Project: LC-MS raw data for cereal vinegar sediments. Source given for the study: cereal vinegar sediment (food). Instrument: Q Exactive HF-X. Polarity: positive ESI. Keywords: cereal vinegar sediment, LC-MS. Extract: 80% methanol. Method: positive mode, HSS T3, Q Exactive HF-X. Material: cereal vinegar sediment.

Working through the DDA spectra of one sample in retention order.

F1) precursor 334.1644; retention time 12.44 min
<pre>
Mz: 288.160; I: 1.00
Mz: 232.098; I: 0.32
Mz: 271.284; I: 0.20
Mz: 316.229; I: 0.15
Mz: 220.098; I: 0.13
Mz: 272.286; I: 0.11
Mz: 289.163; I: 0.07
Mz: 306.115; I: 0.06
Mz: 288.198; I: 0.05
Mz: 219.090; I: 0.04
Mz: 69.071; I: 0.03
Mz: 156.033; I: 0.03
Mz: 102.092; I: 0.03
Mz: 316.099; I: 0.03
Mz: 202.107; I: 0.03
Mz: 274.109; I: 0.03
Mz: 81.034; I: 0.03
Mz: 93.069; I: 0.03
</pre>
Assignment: C18H24NO5+; most likely C18H23NO5 as [M+H]+. No structure assigned. Class: Carboxylic acids and derivatives.
Peak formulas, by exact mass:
288.160 C17H22NO3+ loss of CH2O2
232.098 C13H14NO3+
220.098 C12H14NO3+

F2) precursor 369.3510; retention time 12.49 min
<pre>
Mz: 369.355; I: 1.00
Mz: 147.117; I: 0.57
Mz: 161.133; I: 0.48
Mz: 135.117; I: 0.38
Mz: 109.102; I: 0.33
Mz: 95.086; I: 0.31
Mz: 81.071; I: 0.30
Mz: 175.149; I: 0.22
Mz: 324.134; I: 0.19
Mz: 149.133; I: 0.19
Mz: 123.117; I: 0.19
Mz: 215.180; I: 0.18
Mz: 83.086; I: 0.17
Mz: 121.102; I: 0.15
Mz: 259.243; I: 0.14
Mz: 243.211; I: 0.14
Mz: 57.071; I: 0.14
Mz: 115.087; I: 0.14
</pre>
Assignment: The ion is C27H45+. Class: Steroids and steroid derivatives.
Peak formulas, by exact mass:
369.355 C27H45+ precursor
259.243 C19H31+
243.211 C18H27+
215.180 C16H23+
175.149 C13H19+
161.133 C12H17+
149.133 C11H17+
147.117 C11H15+
135.117 C10H15+
123.117 C9H15+
121.102 C9H13+
109.102 C8H13+
95.086 C7H11+
83.086 C6H11+
81.071 C6H9+
57.071 C4H9+

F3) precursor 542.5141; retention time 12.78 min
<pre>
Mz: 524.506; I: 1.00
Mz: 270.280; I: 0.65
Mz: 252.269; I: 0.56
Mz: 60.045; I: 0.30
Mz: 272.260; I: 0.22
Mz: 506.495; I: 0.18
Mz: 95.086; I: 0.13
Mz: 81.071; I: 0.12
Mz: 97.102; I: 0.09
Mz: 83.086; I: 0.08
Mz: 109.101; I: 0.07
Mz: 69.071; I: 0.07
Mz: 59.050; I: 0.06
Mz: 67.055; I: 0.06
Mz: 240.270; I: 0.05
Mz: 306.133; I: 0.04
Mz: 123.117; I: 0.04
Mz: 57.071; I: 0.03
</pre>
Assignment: C33H68NO4+; most likely C33H67NO4 as [M+H]+. No structure assigned. Class: Sphingolipids.
Peak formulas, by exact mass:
524.506 C33H66NO3+ loss of H2O
506.495 C33H64NO2+ loss of 2 H2O
272.260 C16H34NO2+
270.280 C17H36NO+
252.269 C17H34N+
240.270 C16H34N+
109.101 C8H13+
97.102 C7H13+
95.086 C7H11+
83.086 C6H11+
81.071 C6H9+
69.071 C5H9+
67.055 C5H7+
60.045 C2H6NO+
59.050 C3H7O+

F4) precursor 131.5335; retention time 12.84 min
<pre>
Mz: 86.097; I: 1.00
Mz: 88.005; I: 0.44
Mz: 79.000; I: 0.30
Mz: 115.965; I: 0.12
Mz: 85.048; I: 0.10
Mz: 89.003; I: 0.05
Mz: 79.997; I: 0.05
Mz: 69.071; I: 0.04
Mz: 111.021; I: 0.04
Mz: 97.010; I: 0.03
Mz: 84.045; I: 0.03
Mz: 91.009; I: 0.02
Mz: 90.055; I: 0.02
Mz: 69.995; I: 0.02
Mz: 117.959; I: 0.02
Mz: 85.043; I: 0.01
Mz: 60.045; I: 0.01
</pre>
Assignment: Unknown.

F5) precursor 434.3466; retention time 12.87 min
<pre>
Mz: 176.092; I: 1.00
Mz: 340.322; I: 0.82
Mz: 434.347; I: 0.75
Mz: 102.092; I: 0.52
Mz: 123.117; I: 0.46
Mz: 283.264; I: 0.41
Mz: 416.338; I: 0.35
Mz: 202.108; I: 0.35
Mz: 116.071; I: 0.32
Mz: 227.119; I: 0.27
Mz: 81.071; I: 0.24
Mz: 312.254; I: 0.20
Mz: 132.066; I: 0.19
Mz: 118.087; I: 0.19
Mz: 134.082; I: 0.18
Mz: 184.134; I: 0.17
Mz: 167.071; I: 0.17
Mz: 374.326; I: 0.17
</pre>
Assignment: Unassigned.

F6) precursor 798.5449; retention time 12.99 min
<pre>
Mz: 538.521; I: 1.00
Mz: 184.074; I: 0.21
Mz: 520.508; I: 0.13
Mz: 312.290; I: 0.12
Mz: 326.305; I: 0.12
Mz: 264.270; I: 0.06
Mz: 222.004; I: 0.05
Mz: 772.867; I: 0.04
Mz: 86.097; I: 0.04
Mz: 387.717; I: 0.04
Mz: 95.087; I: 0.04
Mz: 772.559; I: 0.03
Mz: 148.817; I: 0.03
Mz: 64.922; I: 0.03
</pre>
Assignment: C40H81NO12P+; most likely C40H80NO12P as [M+H]+. No structure assigned. Class: Sphingolipids.
Peak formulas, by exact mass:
538.521 C34H68NO3+
312.290 C19H38NO2+
264.270 C18H34N+
184.074 C5H15NO4P+
86.097 C5H12N+

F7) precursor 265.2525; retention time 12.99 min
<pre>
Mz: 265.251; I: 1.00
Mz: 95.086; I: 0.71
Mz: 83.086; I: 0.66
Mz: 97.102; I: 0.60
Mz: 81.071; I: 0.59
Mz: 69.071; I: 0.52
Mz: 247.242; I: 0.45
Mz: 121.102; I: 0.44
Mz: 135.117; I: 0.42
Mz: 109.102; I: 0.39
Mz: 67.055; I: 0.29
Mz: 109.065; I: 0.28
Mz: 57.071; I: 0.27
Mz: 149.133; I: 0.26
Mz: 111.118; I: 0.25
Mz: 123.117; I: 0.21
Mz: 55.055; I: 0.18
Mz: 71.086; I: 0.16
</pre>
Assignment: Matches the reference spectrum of FA 18:1: C18H34O2, ion [M+H-H2O]+. Double-bond position and branching are not determined. (fatty acid).
Peak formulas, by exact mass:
265.251 C18H33O+ precursor
247.242 C18H31+ loss of H2O
149.133 C11H17+
135.117 C10H15+
123.117 C9H15+
121.102 C9H13+
111.118 C8H15+
109.102 C8H13+
97.102 C7H13+
95.086 C7H11+
83.086 C6H11+
81.071 C6H9+
71.086 C5H11+
69.071 C5H9+
67.055 C5H7+
57.071 C4H9+
55.055 C4H7+
